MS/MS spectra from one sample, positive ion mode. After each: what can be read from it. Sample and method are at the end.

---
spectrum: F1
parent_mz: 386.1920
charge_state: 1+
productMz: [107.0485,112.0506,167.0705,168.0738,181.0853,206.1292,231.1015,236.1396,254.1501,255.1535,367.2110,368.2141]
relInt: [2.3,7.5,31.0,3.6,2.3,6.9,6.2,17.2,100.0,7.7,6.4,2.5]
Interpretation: Ion C17H28N3O7+, likely [M+H]+ of C17H27N3O7; structure open. Class: Pyrimidine nucleosides. Elutes at 160 s.
Peak assignments: 112.0506: C4H6N3O+; 167.0705: C9H11O3+; 206.1292: C11H16N3O+; 231.1015: C14H15O3+; 236.1396: C12H18N3O2+; 254.1501: C12H20N3O3+

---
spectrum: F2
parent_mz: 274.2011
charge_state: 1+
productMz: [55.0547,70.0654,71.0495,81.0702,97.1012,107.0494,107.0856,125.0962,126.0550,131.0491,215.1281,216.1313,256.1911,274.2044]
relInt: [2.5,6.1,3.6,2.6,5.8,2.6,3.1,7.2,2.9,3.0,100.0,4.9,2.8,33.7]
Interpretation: Ion C14H28NO4+, likely [M]+ of C14H28NO4; structure open. Elutes at 163 s.
Peak assignments: 70.0654: C4H8N+; 97.1012: C7H13+; 215.1281: C11H19O4+ (C3H9N lost); 274.2044: C14H28NO4+ (precursor)
Chance of each structure for C14H28NO4 [M]+: 2-(8-carboxyoctanoyloxy)ethyl-trimethylazanium, C[N+](C)(C)CCOC(=O)CCCCCCCC(=O)O (in silico), p=0.20; other, p=0.80

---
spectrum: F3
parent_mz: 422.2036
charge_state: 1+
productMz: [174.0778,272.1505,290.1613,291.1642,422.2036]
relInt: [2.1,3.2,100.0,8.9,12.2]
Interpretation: Unassigned. Elutes at 172 s.

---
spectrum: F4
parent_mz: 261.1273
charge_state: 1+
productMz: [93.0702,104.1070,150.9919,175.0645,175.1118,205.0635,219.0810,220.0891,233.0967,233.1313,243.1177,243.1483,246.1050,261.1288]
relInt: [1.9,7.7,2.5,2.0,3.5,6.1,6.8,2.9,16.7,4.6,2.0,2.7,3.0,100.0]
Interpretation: Composition C19H17O+; not identified further. Elutes at 176 s.
Peak assignments: 93.0702: C7H9+; 219.0810: C16H11O+ (C3H6 lost); 220.0891: C16H12O+•; 233.0967: C17H13O+ (C2H4 lost); 243.1177: C19H15+ (H2O lost); 246.1050: C18H14O+•; 261.1288: C19H17O+ (precursor)

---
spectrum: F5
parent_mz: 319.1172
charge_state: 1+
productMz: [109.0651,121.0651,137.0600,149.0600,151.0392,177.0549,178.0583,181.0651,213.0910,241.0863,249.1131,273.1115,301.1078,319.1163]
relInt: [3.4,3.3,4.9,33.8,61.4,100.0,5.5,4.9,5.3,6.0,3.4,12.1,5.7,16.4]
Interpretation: Ion C17H19O6+, likely [M+H]+ of C17H18O6; structure open. Elutes at 178 s.
Peak assignments: 137.0600: C8H9O2+; 149.0600: C9H9O2+; 151.0392: C8H7O3+; 177.0549: C10H9O3+; 181.0651: C13H9O+; 213.0910: C14H13O2+; 241.0863: C15H13O3+ (C2H6O3 lost); 273.1115: C16H17O4+ (CH2O2 lost); 301.1078: C17H17O5+ (H2O lost); 319.1163: C17H19O6+ (precursor)
Chance of each structure for C17H18O6 [M+H]+: COc1cc(C(=O)C(CO)c2ccc(O)c(OC)c2)ccc1O, p=0.41; Erone, COc1cc(C(=O)C(CO)Oc2ccccc2OC)ccc1O, p=0.18; COc1ccc(C(=O)C(O)Cc2ccc(O)c(OC)c2)c(O)c1, p=0.07; COc1ccc(O)c(C(=O)C(CO)c2ccc(OC)c(O)c2)c1, p=0.04; other, p=0.30

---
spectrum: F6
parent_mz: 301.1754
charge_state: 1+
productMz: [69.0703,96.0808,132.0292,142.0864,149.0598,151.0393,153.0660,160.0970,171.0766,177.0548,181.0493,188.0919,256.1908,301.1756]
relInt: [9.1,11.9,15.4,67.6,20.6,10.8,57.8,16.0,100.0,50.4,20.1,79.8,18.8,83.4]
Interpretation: Best ion formula, uncertain: C14H25N2O5+. Elutes at 179 s.
Peak assignments: 69.0703: C5H9+; 96.0808: C6H10N+; 132.0292: C4H6NO4+; 142.0864: C7H12NO2+; 149.0598: C9H9O2+; 151.0393: C8H7O3+; 153.0660: C7H9N2O2+; 160.0970: C7H14NO3+; 171.0766: C7H11N2O3+; 188.0919: C8H14NO4+; 301.1756: C14H25N2O5+ (precursor)

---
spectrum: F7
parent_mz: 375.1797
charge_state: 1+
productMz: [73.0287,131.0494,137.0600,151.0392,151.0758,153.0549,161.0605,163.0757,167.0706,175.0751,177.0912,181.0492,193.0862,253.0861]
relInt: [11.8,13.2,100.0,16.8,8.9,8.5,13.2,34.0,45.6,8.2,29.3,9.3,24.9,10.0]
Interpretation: Composition C21H27O6+; not identified further. Elutes at 183 s.
Peak assignments: 73.0287: C3H5O2+; 131.0494: C9H7O+; 137.0600: C8H9O2+; 151.0392: C8H7O3+; 151.0758: C9H11O2+; 153.0549: C8H9O3+; 161.0605: C10H9O2+; 163.0757: C10H11O2+; 167.0706: C9H11O3+; 175.0751: C11H11O2+; 177.0912: C11H13O2+; 181.0492: C9H9O4+; 193.0862: C11H13O3+
Chance of each structure: COc1cc(CC(CO)C(CO)Cc2cc(OC)c(O)c(OC)c2)ccc1O as [M+H-H2O]+, p=0.18; COc1cc(CC2COCC2Cc2cc(OC)c(O)c(OC)c2)ccc1O as [M+H]+ (in silico), p=0.04; other, p=0.78

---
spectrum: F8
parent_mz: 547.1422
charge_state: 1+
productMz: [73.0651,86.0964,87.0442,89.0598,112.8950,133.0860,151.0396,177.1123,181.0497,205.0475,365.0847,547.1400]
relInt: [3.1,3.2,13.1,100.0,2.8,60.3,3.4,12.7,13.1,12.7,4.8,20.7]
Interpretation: Ion C24H28NaO13+, likely [M+Na]+ of C24H28O13; structure open. Elutes at 184 s.
Peak assignments: 87.0442: C4H7O2+; 89.0598: C4H9O2+; 177.1123: C8H17O4+; 181.0497: C9H9O4+; 205.0475: C9H10NaO4+; 365.0847: C15H18NaO9+; 547.1400: C24H28NaO13+ (precursor)

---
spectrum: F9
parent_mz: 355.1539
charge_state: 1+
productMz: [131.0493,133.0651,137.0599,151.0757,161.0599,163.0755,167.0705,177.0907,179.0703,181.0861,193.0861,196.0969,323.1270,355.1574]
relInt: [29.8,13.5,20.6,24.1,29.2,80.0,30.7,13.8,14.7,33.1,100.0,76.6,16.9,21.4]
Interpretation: Composition C21H23O5+; not identified further. Elutes at 188 s.
Peak assignments: 131.0493: C9H7O+; 133.0651: C9H9O+; 137.0599: C8H9O2+; 151.0757: C9H11O2+; 161.0599: C10H9O2+; 163.0755: C10H11O2+; 167.0705: C9H11O3+; 177.0907: C11H13O2+; 179.0703: C10H11O3+; 181.0861: C10H13O3+; 193.0861: C11H13O3+; 355.1574: C21H23O5+ (precursor)

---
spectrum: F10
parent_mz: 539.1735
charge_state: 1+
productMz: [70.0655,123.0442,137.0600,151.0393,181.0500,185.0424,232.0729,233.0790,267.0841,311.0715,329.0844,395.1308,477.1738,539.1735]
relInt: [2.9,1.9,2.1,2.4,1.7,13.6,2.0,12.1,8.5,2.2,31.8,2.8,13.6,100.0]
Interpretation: Ion C23H32NaO13+, likely [M+Na]+ of C23H32O13; structure open. Class: Saccharolipids. Elutes at 190 s.
Peak assignments: 123.0442: C7H7O2+; 137.0600: C8H9O2+; 151.0393: C8H7O3+; 181.0500: C9H9O4+; 185.0424: C6H10NaO5+; 233.0790: C11H14NaO4+; 267.0841: C11H16NaO6+; 329.0844: C12H18NaO9+; 395.1308: C17H24NaO9+; 477.1738: C22H30NaO10+ (CH2O3 lost); 539.1735: C23H32NaO13+ (precursor)
Chance of each structure for C23H32O13 [M+Na]+: COc1cc(C=CCO)cc(OC)c1OC1OC(COC(=O)CC(C)(O)CC(=O)O)C(O)C(O)C1O, p=0.44; COC(=O)CCc1ccc(OC)cc1OC1OC(COC(=O)CC(C)(O)CC(=O)O)C(O)C(O)C1O, p=0.05; other, p=0.51

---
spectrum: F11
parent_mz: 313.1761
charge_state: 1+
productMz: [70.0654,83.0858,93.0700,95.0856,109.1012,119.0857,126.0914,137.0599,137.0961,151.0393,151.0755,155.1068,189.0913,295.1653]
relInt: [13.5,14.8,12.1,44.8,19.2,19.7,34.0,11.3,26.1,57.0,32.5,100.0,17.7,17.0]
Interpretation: Best ion formula, uncertain: C15H25N2O5+. Elutes at 197 s.
Peak assignments: 70.0654: C4H8N+; 83.0858: C6H11+; 93.0700: C7H9+; 95.0856: C7H11+; 109.1012: C8H13+; 119.0857: C9H11+; 126.0914: C7H12NO+; 137.0599: C8H9O2+; 137.0961: C9H13O+; 151.0393: C8H7O3+; 151.0755: C9H11O2+; 155.1068: C9H15O2+; 189.0913: C12H13O2+; 295.1653: C15H23N2O4+ (H2O lost)

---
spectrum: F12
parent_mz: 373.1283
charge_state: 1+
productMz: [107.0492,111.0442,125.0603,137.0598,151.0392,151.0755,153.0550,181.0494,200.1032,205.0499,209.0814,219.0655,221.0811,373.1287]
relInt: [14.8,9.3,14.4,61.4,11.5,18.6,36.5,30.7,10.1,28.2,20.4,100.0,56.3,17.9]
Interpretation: Ion C20H21O7+, likely [M+H]+ of C20H20O7; structure open. Elutes at 199 s.
Peak assignments: 107.0492: C7H7O+; 111.0442: C6H7O2+; 125.0603: C7H9O2+; 137.0598: C8H9O2+; 151.0392: C8H7O3+; 151.0755: C9H11O2+; 153.0550: C8H9O3+; 181.0494: C9H9O4+; 205.0499: C11H9O4+; 209.0814: C11H13O4+; 219.0655: C12H11O4+; 221.0811: C12H13O4+; 373.1287: C20H21O7+ (precursor)

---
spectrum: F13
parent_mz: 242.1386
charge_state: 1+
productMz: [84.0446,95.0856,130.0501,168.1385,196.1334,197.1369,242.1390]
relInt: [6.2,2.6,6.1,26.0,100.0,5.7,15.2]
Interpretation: Ion C12H20NO4+, likely [M+H]+ of C12H19NO4; structure open. Class: Carboxylic acids and derivatives. Elutes at 206 s.
Peak assignments: 84.0446: C4H6NO+; 130.0501: C5H8NO3+; 168.1385: C10H18NO+ (C2H2O3 lost); 196.1334: C11H18NO2+ (CH2O2 lost); 242.1390: C12H20NO4+ (precursor)

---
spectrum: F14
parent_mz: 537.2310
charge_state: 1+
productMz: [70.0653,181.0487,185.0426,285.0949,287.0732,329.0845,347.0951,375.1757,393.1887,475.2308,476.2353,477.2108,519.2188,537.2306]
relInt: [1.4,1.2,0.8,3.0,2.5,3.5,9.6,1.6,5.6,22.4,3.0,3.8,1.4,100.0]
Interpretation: Ion C25H38NaO11+, likely [M+Na]+ of C25H38O11; structure open. Elutes at 208 s.
Peak assignments: 285.0949: C11H18NaO7+; 287.0732: C10H16NaO8+; 329.0845: C12H18NaO9+; 347.0951: C12H20NaO10+; 393.1887: C19H30NaO7+; 475.2308: C24H36NaO8+ (CH2O3 lost); 477.2108: C23H34NaO9+ (C2H4O2 lost); 519.2188: C25H36NaO10+ (H2O lost); 537.2306: C25H38NaO11+ (precursor)
Chance of each structure for C25H38O11 [M+Na]+: CC1=CC(=O)CC(C)(C)C1C=CC(C)OC1OC(COC(=O)CC(C)(O)CC(=O)O)C(O)C(O)C1O (in silico), p=0.15; other, p=0.85

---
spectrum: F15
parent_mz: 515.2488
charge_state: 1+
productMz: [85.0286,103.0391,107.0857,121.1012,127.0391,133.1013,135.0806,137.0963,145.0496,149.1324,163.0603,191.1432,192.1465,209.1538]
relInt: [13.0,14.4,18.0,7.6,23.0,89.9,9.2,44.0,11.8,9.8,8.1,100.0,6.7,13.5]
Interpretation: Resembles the [M+H]+ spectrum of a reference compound (CC1=C(C=CC(C)OC2OC(CO)C(O)C(O)C2OC2OCC(O)(CO)C2O)C(C)(C)CC(=O)C1, m/z 503.2487); the precursor differs by +C. That gives C25H38O11 ([M+H]+). Treat the relationship as a lead only. Elutes at 209 s.
Peak assignments: 85.0286: C4H5O2+; 107.0857: C8H11+; 135.0806: C9H11O+; 137.0963: C9H13O+; 145.0496: C6H9O4+; 149.1324: C11H17+; 191.1432: C13H19O+; 209.1538: C13H21O2+

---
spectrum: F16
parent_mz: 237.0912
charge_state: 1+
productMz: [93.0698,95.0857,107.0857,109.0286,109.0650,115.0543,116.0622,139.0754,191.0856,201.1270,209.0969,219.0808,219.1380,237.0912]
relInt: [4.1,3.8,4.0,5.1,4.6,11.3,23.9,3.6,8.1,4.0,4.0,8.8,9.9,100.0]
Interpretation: Composition C16H13O2+; not identified further. Elutes at 215 s.
Peak assignments: 109.0286: C6H5O2+; 115.0543: C9H7+; 116.0622: C9H8+•; 191.0856: C15H11+ (CH2O2 lost); 209.0969: C15H13O+ (CO lost); 219.0808: C16H11O+ (H2O lost); 237.0912: C16H13O2+ (precursor)

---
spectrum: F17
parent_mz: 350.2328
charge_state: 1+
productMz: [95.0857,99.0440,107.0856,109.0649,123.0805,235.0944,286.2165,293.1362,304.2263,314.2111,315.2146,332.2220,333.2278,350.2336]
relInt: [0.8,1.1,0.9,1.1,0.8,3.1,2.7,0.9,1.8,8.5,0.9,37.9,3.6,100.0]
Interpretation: Composition C20H32NO4+; not identified further. Elutes at 216 s.
Peak assignments: 286.2165: C19H28NO+ (CH2O2 + H2O lost); 304.2263: C19H30NO2+ (CH2O2 lost); 314.2111: C20H28NO2+ (2 H2O lost); 332.2220: C20H30NO3+ (H2O lost); 350.2336: C20H32NO4+ (precursor)

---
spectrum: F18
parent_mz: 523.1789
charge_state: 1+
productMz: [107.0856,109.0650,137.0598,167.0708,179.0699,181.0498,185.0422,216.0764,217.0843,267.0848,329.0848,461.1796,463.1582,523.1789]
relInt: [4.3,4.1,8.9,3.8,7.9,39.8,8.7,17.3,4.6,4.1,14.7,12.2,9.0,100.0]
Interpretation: Ion C23H32NaO12+, likely [M+Na]+ of C23H32O12; structure open. Elutes at 220 s.
Peak assignments: 107.0856: C8H11+; 109.0650: C7H9O+; 137.0598: C8H9O2+; 167.0708: C9H11O3+; 179.0699: C10H11O3+; 181.0498: C9H9O4+; 185.0422: C6H10NaO5+; 216.0764: C11H13NaO3+•; 217.0843: C11H14NaO3+; 267.0848: C11H16NaO6+; 329.0848: C12H18NaO9+; 461.1796: C22H30NaO9+ (CH2O3 lost); 463.1582: C21H28NaO10+ (C2H4O2 lost); 523.1789: C23H32NaO12+ (precursor)
Chance of each structure for C23H32O12 [M+Na]+: CC=Cc1cc(OC)c(OC2OC(COC(=O)CC(C)(O)CC(=O)O)C(O)C(O)C2O)c(OC)c1 (in silico), p=0.15; other, p=0.85

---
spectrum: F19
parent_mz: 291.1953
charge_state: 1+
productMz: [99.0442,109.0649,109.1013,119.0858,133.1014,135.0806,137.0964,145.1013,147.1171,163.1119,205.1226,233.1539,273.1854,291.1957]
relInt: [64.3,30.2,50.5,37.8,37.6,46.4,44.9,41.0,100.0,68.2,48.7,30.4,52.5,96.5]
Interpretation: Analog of 1,7,7-Trimethyl-1,2,3,3a,5a,6,7,8-Octahydrocyclopenta[c]pentalene-4-Carboxylic Acid (CC1CCC2C(C(=O)O)=CC3CC(C)(C)CC132); mass difference +56.0262, +C3H4O. So [M+H]+ of C18H26O3. The formula is firmer than the structure. Elutes at 225 s.
Peak assignments: 99.0442: C5H7O2+; 109.1013: C8H13+; 119.0858: C9H11+; 135.0806: C9H11O+; 137.0964: C9H13O+; 145.1013: C11H13+; 147.1171: C11H15+; 163.1119: C11H15O+; 205.1226: C13H17O2+ (C5H10O lost); 233.1539: C15H21O2+ (C3H6O lost); 273.1854: C18H25O2+ (H2O lost); 291.1957: C18H27O3+ (precursor)

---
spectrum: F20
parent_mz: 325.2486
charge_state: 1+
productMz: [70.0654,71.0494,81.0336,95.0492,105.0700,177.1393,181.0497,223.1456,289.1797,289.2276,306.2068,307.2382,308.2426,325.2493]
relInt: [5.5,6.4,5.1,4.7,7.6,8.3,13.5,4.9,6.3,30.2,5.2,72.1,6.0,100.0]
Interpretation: Ion C18H33N2O3+, likely [M+H]+ of C18H32N2O3; structure open. Elutes at 226 s.
Peak assignments: 70.0654: C4H8N+; 71.0494: C4H7O+; 81.0336: C5H5O+; 95.0492: C6H7O+; 105.0700: C8H9+; 177.1393: C11H17N2+; 289.2276: C18H29N2O+ (2 H2O lost); 307.2382: C18H31N2O2+ (H2O lost); 325.2493: C18H33N2O3+ (precursor)

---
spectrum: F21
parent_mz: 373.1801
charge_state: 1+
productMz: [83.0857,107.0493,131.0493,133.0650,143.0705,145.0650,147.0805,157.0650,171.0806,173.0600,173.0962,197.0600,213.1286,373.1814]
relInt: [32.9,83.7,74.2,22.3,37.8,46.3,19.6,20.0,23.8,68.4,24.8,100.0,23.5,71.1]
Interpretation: Precursor ion composition C25H25O3+; no structure assigned. Elutes at 229 s.
Peak assignments: 83.0857: C6H11+; 107.0493: C7H7O+; 131.0493: C9H7O+; 133.0650: C9H9O+; 143.0705: C7H11O3+; 145.0650: C10H9O+; 147.0805: C10H11O+; 157.0650: C11H9O+; 171.0806: C12H11O+; 173.0600: C11H9O2+; 173.0962: C12H13O+; 197.0600: C13H9O2+; 213.1286: C15H17O+; 373.1814: C25H25O3+ (precursor)

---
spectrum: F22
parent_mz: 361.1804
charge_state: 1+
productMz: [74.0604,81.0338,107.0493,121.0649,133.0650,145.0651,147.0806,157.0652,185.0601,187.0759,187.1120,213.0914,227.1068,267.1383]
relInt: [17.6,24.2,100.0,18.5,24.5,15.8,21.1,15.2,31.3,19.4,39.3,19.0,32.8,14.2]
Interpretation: Level 4: C24H25O3+. Elutes at 229 s.
Peak assignments: 81.0338: C5H5O+; 107.0493: C7H7O+; 121.0649: C8H9O+; 133.0650: C9H9O+; 145.0651: C10H9O+; 147.0806: C10H11O+; 157.0652: C11H9O+; 185.0601: C12H9O2+; 187.0759: C12H11O2+; 187.1120: C13H15O+; 213.0914: C14H13O2+; 227.1068: C15H15O2+; 267.1383: C18H19O2+ (C6H6O lost)

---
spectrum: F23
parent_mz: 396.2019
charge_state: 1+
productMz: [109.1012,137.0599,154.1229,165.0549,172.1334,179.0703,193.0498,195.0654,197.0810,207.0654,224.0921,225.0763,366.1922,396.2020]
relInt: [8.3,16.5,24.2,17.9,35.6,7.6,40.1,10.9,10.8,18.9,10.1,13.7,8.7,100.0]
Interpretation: Formula C20H29NO7 ([M+H]+), rings plus double bonds: 7. No structure assigned. Elutes at 230 s.
Peak assignments: 109.1012: C8H13+; 137.0599: C8H9O2+; 154.1229: C9H16NO+; 165.0549: C9H9O3+; 172.1334: C9H18NO2+; 179.0703: C10H11O3+; 193.0498: C10H9O4+; 195.0654: C10H11O4+; 197.0810: C10H13O4+; 207.0654: C11H11O4+; 224.0921: C11H14NO4+; 225.0763: C11H13O5+; 366.1922: C19H28NO6+ (CH2O lost); 396.2020: C20H30NO7+ (precursor)

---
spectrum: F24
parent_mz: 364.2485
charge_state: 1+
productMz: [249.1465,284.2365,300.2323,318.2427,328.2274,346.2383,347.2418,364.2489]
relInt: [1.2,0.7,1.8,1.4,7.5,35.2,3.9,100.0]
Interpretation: Ion C21H34NO4+, likely [M+H]+ of C21H33NO4; structure open. Elutes at 231 s.
Peak assignments: 300.2323: C20H30NO+ (CH2O2 + H2O lost); 328.2274: C21H30NO2+ (2 H2O lost); 346.2383: C21H32NO3+ (H2O lost); 364.2489: C21H34NO4+ (precursor)
Chance of each structure for C21H33NO4 [M+H]+: Cardiopetalidine, CCN1CC2(C)CCC(O)C34C5CC6CCC(O)(C5C6O)C(O)(CC23)C14, p=0.06; O=C(O)C1CCCC2CC3C(C=CC(O)C4CCCCC4)C(O)CC3N21, p=0.05; O=C(O)C1(C2CCCCC2)CCCC2CC3C(C=CCO)C(O)CC3N21, p=0.04; other, p=0.85

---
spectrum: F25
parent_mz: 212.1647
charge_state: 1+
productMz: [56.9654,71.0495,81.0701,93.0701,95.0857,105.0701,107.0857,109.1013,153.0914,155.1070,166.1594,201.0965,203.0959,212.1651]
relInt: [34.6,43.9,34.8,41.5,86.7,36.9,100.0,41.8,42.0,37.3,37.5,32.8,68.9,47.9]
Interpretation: Composition C12H22NO2+; not identified further. Elutes at 237 s.
Peak assignments: 71.0495: C4H7O+; 81.0701: C6H9+; 93.0701: C7H9+; 95.0857: C7H11+; 105.0701: C8H9+; 107.0857: C8H11+; 109.1013: C8H13+; 153.0914: C9H13O2+ (C3H9N lost); 155.1070: C9H15O2+ (C3H7N lost); 166.1594: C11H20N+ (CH2O2 lost); 212.1651: C12H22NO2+ (precursor)

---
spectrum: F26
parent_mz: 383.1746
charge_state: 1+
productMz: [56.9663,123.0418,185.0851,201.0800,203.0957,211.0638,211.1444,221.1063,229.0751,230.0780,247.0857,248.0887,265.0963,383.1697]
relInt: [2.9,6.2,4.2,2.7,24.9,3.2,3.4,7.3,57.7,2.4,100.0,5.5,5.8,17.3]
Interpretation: No confident match or formula. Elutes at 237 s.

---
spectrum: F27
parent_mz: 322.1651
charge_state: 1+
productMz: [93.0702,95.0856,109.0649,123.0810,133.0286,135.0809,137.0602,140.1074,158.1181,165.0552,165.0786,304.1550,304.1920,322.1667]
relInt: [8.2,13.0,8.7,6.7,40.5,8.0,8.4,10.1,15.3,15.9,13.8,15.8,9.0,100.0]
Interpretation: Ion C17H24NO5+, likely [M+H]+ of C17H23NO5; structure open. Elutes at 243 s.
Peak assignments: 93.0702: C7H9+; 95.0856: C7H11+; 109.0649: C7H9O+; 123.0810: C8H11O+; 133.0286: C8H5O2+; 135.0809: C9H11O+; 137.0602: C8H9O2+; 140.1074: C8H14NO+; 158.1181: C8H16NO2+; 165.0552: C9H9O3+; 165.0786: C9H11NO2+•; 304.1550: C17H22NO4+ (H2O lost); 322.1667: C17H24NO5+ (precursor)

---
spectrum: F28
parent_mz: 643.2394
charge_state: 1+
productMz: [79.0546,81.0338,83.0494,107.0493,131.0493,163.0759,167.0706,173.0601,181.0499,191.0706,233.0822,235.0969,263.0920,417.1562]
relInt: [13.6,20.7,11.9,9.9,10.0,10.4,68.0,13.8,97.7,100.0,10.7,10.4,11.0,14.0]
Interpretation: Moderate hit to HDPP-syringaresinol, COc1cc(C(=O)C(CO)Oc2c(OC)cc(C3OCC4C(c5cc(OC)c(O)c(OC)c5)OCC34)cc2OC)cc(OC)c1O; C33H38O13 as [M+H]+. The formula is firmer than the structure. Elutes at 253 s.
Peak assignments: 81.0338: C5H5O+; 107.0493: C7H7O+; 131.0493: C9H7O+; 163.0759: C10H11O2+; 167.0706: C9H11O3+; 173.0601: C11H9O2+; 181.0499: C9H9O4+; 191.0706: C11H11O3+; 233.0822: C13H13O4+; 235.0969: C13H15O4+; 263.0920: C14H15O5+; 417.1562: C22H25O8+

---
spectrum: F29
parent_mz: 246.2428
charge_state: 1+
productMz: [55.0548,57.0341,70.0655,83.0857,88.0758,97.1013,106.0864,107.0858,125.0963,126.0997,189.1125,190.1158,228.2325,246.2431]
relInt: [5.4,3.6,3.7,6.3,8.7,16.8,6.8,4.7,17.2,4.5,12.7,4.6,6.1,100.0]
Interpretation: Composition C14H32NO2+; not identified further. Elutes at 258 s.
Peak assignments: 55.0548: C4H7+; 57.0341: C3H5O+; 83.0857: C6H11+; 97.1013: C7H13+; 107.0858: C8H11+; 228.2325: C14H30NO+ (H2O lost); 246.2431: C14H32NO2+ (precursor)

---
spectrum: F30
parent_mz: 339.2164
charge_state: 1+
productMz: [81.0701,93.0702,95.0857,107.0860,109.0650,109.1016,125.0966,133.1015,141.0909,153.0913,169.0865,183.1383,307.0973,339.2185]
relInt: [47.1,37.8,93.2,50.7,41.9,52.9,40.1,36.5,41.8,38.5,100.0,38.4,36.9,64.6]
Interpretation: Composition C19H31O5+; not identified further. Elutes at 264 s.
Peak assignments: 81.0701: C6H9+; 93.0702: C7H9+; 95.0857: C7H11+; 107.0860: C8H11+; 109.0650: C7H9O+; 109.1016: C8H13+; 141.0909: C8H13O2+; 153.0913: C9H13O2+; 169.0865: C9H13O3+; 183.1383: C11H19O2+; 339.2185: C19H31O5+ (precursor)

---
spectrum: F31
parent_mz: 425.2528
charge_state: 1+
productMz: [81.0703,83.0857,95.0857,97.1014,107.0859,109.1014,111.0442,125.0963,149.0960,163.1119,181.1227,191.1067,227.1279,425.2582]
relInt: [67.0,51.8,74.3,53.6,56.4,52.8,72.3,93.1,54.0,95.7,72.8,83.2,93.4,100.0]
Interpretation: Level 3: related to the [M+H-H2O]+ ion of 2-[5-[2-[2-[5-(2-oxopropyl)oxolan-2-yl]propanoyloxy]butyl]oxolan-2-yl]propanoic acid, CCC(CC1CCC(C(C)C(=O)O)O1)OC(=O)C(C)C1CCC(CC(C)=O)O1, with +C2H4O (+44.0262 Da). Ion formula C23H37O7+. The formula is firmer than the structure. Elutes at 272 s.
Peak assignments: 81.0703: C6H9+; 95.0857: C7H11+; 97.1014: C7H13+; 107.0859: C8H11+; 109.1014: C8H13+; 111.0442: C6H7O2+; 149.0960: C10H13O+; 163.1119: C11H15O+; 181.1227: C11H17O2+; 191.1067: C12H15O2+; 227.1279: C12H19O4+; 425.2582: C23H37O7+ (precursor)

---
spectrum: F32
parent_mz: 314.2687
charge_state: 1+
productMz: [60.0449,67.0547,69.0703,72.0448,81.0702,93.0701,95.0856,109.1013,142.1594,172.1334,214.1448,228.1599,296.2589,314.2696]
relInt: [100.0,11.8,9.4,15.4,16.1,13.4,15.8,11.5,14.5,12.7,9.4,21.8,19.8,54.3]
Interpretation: Composition C18H36NO3+; not identified further. Elutes at 276 s.
Peak assignments: 60.0449: C2H6NO+; 67.0547: C5H7+; 69.0703: C5H9+; 72.0448: C3H6NO+; 81.0702: C6H9+; 93.0701: C7H9+; 95.0856: C7H11+; 109.1013: C8H13+; 142.1594: C9H20N+; 172.1334: C9H18NO2+; 214.1448: C11H20NO3+; 228.1599: C12H22NO3+ (C6H14 lost); 296.2589: C18H34NO2+ (H2O lost); 314.2696: C18H36NO3+ (precursor)

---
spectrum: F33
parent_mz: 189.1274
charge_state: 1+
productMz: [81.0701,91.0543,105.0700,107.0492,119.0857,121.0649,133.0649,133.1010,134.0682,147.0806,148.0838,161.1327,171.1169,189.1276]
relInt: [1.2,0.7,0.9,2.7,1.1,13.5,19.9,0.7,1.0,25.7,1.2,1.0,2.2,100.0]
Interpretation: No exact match. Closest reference: a known compound, Cc1ccc2c(c1)C1(C(C)C)CCC2(C)OO1 ([M+H-H2O]+ 215.1430), shifted by -26.0157 (-C2H2). Ion formula C13H17O+. Treat the relationship as a lead only. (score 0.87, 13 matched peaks). Elutes at 277 s.
Peak assignments: 81.0701: C6H9+; 91.0543: C7H7+ (C6H10O lost); 105.0700: C8H9+ (C5H8O lost); 119.0857: C9H11+ (C4H6O lost); 121.0649: C8H9O+ (C5H8 lost); 133.0649: C9H9O+ (C4H8 lost); 147.0806: C10H11O+ (C3H6 lost); 161.1327: C12H17+ (CO lost); 171.1169: C13H15+ (H2O lost); 189.1276: C13H17O+ (precursor)

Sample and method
Organism: Homo sapiens
Mass spectrometer: Q Exactive
Study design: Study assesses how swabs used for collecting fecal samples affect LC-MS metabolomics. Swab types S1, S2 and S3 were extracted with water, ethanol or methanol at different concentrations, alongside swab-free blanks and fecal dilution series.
Swab type: S3
Material: feces
Method: C18 RP-UHPLC Q Exactive positive
Extract: 90% methanol
Study: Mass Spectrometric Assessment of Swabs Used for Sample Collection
Tags: Swab, metabolomics, GNPS, feces
